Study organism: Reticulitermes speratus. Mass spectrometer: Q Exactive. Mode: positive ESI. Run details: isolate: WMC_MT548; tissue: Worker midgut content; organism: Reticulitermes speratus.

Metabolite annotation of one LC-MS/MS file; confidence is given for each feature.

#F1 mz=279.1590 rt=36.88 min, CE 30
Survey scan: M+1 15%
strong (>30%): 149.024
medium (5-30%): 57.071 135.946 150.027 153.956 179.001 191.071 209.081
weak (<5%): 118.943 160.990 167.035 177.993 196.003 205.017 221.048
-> Ion C16H23O4+, likely [M+H]+ of C16H22O4; structure open. Class: Benzene and substituted derivatives.
Possible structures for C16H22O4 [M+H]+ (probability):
  Dibutyl phthalate, CCCCOC(=O)c1ccccc1C(=O)OCCCC 30%
  Diisobutyl phthalate, CC(C)COC(=O)c1ccccc1C(=O)OCC(C)C 9%
  none of these 61%
Peak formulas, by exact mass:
  57.071 = C4H9+
  149.024 = C8H5O3+
  191.071 = C11H11O3+
  209.081 = C11H13O4+

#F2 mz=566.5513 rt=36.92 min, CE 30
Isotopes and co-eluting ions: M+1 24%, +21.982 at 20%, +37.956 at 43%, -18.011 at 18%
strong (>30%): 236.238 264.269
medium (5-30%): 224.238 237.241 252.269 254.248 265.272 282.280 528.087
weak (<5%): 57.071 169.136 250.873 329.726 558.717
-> Cer 36:1;O2, C36H71NO3, [M+H]+; ceramide by its class-specific fragments.
Peak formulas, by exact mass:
  57.071 = C4H9+
  224.238 = C15H30N+
  236.238 = C16H30N+
  252.269 = C17H34N+
  254.248 = C16H32NO+
  264.269 = C18H34N+
  282.280 = C18H36NO+

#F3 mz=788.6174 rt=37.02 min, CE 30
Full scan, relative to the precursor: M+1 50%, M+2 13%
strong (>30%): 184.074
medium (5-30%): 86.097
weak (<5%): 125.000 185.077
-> phosphatidylcholine; PC 36:1; C44H86NO8P; [M+H]+.
Peak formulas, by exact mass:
  86.097 = C5H12N+
  184.074 = C5H15NO4P+

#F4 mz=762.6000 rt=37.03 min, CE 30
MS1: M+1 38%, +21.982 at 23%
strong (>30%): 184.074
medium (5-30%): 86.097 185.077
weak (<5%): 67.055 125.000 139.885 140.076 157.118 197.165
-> Lipid: PC 34:0 (C42H84NO8P, [M+H]+).
Peak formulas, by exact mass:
  86.097 = C5H12N+
  125.000 = C2H6O4P+
  184.074 = C5H15NO4P+

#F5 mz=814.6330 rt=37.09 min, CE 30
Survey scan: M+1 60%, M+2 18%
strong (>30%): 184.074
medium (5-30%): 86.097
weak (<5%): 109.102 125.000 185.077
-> PC 38:2, C46H88NO8P, [M+H]+; phosphatidylcholine by its class-specific fragments.
Peak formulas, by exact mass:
  86.097 = C5H12N+
  184.074 = C5H15NO4P+

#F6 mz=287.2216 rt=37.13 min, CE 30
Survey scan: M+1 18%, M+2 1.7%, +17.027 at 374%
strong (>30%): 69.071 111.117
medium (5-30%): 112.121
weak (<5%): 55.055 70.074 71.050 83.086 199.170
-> 2,2,4-Trimethyl-1,3-pentadienol diisobutyrate, C16H30O4, [M+H]+, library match (level 2). SMILES C(=O)(OC(C(C)C)C(C)(C)COC(=O)C(C)C)C(C)C.
Peak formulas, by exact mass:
  55.055 = C4H7+
  69.071 = C5H9+
  71.050 = C4H7O+ (*C(=O)C(C)C)
  111.117 = C8H15+

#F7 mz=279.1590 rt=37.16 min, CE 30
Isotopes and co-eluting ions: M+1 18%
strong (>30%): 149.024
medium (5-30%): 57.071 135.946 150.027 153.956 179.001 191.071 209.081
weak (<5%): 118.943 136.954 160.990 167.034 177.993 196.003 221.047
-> Ion C16H23O4+, likely [M+H]+ of C16H22O4; structure open. Class: Benzene and substituted derivatives.
Possible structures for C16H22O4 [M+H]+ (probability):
  Dibutyl phthalate, CCCCOC(=O)c1ccccc1C(=O)OCCCC 30%
  Diisobutyl phthalate, CC(C)COC(=O)c1ccccc1C(=O)OCC(C)C 9%
  none of these 61%
Peak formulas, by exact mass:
  57.071 = C4H9+
  149.024 = C8H5O3+
  191.071 = C11H11O3+
  209.081 = C11H13O4+

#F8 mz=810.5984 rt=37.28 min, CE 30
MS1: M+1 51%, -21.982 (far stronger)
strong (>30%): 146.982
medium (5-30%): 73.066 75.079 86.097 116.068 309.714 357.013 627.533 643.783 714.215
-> Lipid PC 36:1 (C44H86NO8P, [M+Na]+); chains and positions are not fixed. This ion alone may not settle the call.
Peak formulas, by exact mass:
  86.097 = C5H12N+
  146.982 = C2H5NaO4P+
  627.533 = C39H72NaO4+

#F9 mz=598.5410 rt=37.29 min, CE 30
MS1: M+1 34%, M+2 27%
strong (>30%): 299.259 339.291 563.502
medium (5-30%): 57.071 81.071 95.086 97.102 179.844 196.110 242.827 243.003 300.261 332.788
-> Head-group and chain ions give diacylglycerol: DG 15:0_18:1, C36H68O5, [M+NH4]+.
Peak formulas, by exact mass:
  57.071 = C4H9+
  81.071 = C6H9+
  95.086 = C7H11+
  97.102 = C7H13+
  196.110 = C11H16O3+•
  299.259 = C18H35O3+
  339.291 = C21H39O3+

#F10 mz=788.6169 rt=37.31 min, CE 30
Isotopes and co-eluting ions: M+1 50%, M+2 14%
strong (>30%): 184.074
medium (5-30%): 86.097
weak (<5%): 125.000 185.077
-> Level 3: PC 36:1 | C44H86NO8P | [M+H]+.
Peak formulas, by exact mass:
  86.097 = C5H12N+
  184.074 = C5H15NO4P+

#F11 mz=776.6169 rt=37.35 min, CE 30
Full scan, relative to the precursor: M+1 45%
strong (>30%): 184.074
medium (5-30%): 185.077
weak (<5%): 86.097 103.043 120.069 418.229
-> Lipid: PC 35:0 (C43H86NO8P, [M+H]+).
Peak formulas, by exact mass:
  86.097 = C5H12N+
  184.074 = C5H15NO4P+

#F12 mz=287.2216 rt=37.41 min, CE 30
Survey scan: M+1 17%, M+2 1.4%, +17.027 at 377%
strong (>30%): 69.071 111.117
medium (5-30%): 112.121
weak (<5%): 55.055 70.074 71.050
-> Putatively 2,2,4-Trimethyl-1,3-pentadienol diisobutyrate (C16H30O4, [M+H]+): CC(C)C(=O)OCC(C)(C)C(OC(=O)C(C)C)C(C)C. (Organic acids and derivatives / Carboxylic acids and derivatives).
Peak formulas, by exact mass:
  55.055 = C4H7+
  69.071 = C5H9+
  71.050 = C4H7O+ (*C(=O)C(C)C)
  111.117 = C8H15+

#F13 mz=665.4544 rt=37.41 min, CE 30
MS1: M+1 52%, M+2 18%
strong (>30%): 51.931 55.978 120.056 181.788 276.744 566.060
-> Unknown.

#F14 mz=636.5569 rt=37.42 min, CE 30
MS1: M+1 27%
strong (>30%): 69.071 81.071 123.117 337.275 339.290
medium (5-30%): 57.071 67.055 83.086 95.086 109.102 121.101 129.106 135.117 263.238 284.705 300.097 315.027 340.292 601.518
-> Level 3: DG 18:1_18:2 | C39H70O5 | [M+NH4]+.
Peak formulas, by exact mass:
  57.071 = C4H9+
  67.055 = C5H7+
  69.071 = C5H9+
  81.071 = C6H9+
  83.086 = C6H11+
  95.086 = C7H11+
  109.102 = C8H13+
  121.101 = C9H13+
  123.117 = C9H15+
  135.117 = C10H15+
  263.238 = C18H31O+
  337.275 = C21H37O3+
  339.290 = C21H39O3+

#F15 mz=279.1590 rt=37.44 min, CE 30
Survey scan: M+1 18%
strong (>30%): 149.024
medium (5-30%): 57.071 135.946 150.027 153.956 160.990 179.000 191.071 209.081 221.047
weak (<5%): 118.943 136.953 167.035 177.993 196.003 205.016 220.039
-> Ion C16H23O4+, likely [M+H]+ of C16H22O4; structure open.
Possible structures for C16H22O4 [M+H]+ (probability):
  Dibutyl phthalate, CCCCOC(=O)c1ccccc1C(=O)OCCCC 30%
  Diisobutyl phthalate, CC(C)COC(=O)c1ccccc1C(=O)OCC(C)C 9%
  none of these 61%
Peak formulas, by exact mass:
  57.071 = C4H9+
  149.024 = C8H5O3+
  191.071 = C11H11O3+
  209.081 = C11H13O4+

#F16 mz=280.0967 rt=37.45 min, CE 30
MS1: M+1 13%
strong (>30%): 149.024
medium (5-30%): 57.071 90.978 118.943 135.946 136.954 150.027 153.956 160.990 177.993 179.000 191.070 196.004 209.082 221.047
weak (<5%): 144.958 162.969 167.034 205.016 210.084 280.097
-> Not annotated.

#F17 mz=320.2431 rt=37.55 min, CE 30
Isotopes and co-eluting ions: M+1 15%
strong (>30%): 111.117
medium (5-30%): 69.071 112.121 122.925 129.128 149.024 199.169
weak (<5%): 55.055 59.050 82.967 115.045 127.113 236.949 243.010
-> Ion C16H34NO5+, likely [M+NH4]+ of C16H30O5; structure open.
Peak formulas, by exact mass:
  69.071 = C5H9+
  111.117 = C8H15+
  129.128 = C8H17O+
  199.169 = C12H23O2+

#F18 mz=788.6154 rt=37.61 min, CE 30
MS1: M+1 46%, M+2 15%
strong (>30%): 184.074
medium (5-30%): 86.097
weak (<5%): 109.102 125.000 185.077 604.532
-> phosphatidylcholine; PC 36:1; C44H86NO8P; [M+H]+.
Peak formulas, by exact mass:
  86.097 = C5H12N+
  184.074 = C5H15NO4P+

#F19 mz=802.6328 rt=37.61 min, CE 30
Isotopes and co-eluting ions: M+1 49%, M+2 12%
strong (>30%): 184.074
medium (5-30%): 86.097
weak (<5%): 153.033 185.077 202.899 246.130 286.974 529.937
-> Level 3: PC 37:1 | C45H88NO8P | [M+H]+.
Peak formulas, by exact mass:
  86.097 = C5H12N+
  184.074 = C5H15NO4P+

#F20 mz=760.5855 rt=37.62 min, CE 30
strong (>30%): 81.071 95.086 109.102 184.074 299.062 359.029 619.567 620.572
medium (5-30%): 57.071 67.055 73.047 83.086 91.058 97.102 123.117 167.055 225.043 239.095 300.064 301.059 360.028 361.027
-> Ion formula C42H83NO8P+; adduct and structure open. Class: Glycerophospholipids.
Peak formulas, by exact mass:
  57.071 = C4H9+
  67.055 = C5H7+
  81.071 = C6H9+
  83.086 = C6H11+
  95.086 = C7H11+
  97.102 = C7H13+
  109.102 = C8H13+
  123.117 = C9H15+
  184.074 = C5H15NO4P+
  239.095 = C15H13NO2+•
  619.567 = C40H75O4+

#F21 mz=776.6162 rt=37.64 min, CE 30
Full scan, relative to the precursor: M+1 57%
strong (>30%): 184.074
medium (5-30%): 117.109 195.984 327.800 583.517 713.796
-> Lipid: PC 35:0 (C43H86NO8P, [M+H]+).
Peak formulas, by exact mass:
  184.074 = C5H15NO4P+

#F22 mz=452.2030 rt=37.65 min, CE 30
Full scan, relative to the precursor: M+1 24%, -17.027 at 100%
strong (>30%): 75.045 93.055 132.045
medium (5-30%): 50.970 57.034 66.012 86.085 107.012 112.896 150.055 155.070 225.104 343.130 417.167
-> Ion C21H30N3O8+, likely [M+NH4]+ of C21H26N2O8; structure open. Class: Benzene and substituted derivatives.
Possible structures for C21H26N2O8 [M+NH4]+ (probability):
  O=C(Nc1ccc(Cc2ccc(NC(=O)OCC(O)CO)cc2)cc1)OCC(O)CO (in silico) 21%
  O=C(Nc1ccc(Cc2ccc(NC(=O)OC(CO)CO)cc2)cc1)OC(CO)CO 6%
  none of these 73%
Peak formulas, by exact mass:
  57.034 = C3H5O+
  75.045 = C3H7O2+
  93.055 = C3H9O3+
  132.045 = C8H6NO+
  150.055 = C8H8NO2+
  155.070 = C8H11O3+
  343.130 = C18H19N2O5+
  417.167 = C21H25N2O7+

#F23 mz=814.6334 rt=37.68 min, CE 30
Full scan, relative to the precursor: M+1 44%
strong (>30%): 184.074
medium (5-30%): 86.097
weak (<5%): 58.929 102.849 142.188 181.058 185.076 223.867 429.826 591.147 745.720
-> Lipid: PC 38:2 (C46H88NO8P, [M+H]+).
Peak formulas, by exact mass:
  86.097 = C5H12N+
  184.074 = C5H15NO4P+

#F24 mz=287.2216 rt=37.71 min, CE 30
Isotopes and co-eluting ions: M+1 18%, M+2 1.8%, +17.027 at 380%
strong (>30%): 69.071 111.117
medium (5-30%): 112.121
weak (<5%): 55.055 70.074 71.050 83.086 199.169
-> [M+H]+ of 2,2,4-Trimethyl-1,3-pentadienol diisobutyrate (C16H30O4); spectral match. CC(C)C(=O)OCC(C)(C)C(OC(=O)C(C)C)C(C)C.
Peak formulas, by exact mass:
  55.055 = C4H7+
  69.071 = C5H9+
  71.050 = C4H7O+ (*C(=O)C(C)C)
  111.117 = C8H15+

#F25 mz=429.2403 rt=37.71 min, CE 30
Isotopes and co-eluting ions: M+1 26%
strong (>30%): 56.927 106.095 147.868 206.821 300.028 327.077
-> Unassigned.
